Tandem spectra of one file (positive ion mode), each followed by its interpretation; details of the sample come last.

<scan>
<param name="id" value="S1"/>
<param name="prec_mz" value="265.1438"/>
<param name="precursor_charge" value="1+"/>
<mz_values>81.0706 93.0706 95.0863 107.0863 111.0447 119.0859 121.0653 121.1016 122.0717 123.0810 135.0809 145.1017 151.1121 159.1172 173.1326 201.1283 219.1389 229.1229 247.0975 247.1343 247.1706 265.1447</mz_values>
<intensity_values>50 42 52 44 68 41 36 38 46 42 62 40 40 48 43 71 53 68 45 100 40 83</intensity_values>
<ann>"C6H9+" "C7H9+" "C7H11+" "C8H11+" "C6H7O2+" "C9H11+" "C8H9O+" "C9H13+" "" "C8H11O+" "C9H11O+" "C11H13+" "C10H15O+" "C12H15+" "C13H17+" "C14H17O+" "C14H19O2+" "C15H17O2+" "" "C15H19O3+" "" "C15H21O4+ (precursor)"</ann>
</scan>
Likely formula C15H20O4 ([M+H]+, ion C15H21O4+). Class: Prenol lipids. Estimated probability 0.74. RT = 12.3 min

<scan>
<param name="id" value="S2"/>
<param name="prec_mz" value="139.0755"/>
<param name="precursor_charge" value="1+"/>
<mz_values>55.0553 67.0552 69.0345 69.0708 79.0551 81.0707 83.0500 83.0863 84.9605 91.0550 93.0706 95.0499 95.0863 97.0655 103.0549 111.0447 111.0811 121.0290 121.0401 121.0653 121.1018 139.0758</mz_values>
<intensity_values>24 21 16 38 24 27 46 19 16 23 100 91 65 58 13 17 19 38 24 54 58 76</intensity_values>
<ann>"C4H7+" "C5H7+" "C4H5O+" "C5H9+" "C6H7+" "C6H9+" "C5H7O+" "C6H11+" "" "C7H7+" "C7H9+" "C6H7O+" "C7H11+" "C6H9O+" "C8H7+" "C6H7O2+" "C7H11O+" "" "" "C8H9O+" "" "C8H11O2+ (precursor)"</ann>
</scan>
Composition C8H11O2+; not identified further. Estimated probability 1.00. RT = 12.3 min

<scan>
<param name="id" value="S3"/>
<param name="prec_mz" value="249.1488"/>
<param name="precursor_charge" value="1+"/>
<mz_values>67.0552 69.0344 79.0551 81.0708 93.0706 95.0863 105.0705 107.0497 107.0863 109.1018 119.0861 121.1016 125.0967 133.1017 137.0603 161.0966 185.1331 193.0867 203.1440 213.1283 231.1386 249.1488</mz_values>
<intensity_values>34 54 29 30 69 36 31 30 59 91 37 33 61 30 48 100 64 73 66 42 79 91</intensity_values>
<ann>"C5H7+" "C4H5O+" "C6H7+" "C6H9+" "C7H9+" "C7H11+" "C8H9+" "C7H7O+" "C8H11+" "C8H13+" "C9H11+" "C9H13+" "C8H13O+" "C10H13+" "C8H9O2+" "C11H13O+" "C14H17+" "C11H13O3+" "C14H19O+" "C15H17O+" "C15H19O2+" "C15H21O3+ (precursor)"</ann>
</scan>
Likely formula C15H20O3 ([M+H]+, ion C15H21O3+). Estimated probability 1.00. RT = 12.3 min.
Possible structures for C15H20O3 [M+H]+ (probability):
- Atractylenolide III, C=C1CCCC2(C)CC3(O)OC(=O)C(C)=C3CC12 (0.45)
- parthenolide, C=C1C(=O)OC2C1CCC(C)=CCCC1(C)OC21 (0.06)
- CC1=CCC2=C(C)C(=O)OC2(O)CC(C)=CCC1 (0.04)
- not listed (0.45)

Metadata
Species: Mus musculus
Mass spectrometer: Q-Exactive
Study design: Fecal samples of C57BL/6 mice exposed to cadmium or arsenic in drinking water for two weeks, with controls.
This injection: strain: C57BL/6; time: 2 weeks exposure; method: nanoLC Q-Exactive positive DDA; material: feces; medium: drinking water
Dataset: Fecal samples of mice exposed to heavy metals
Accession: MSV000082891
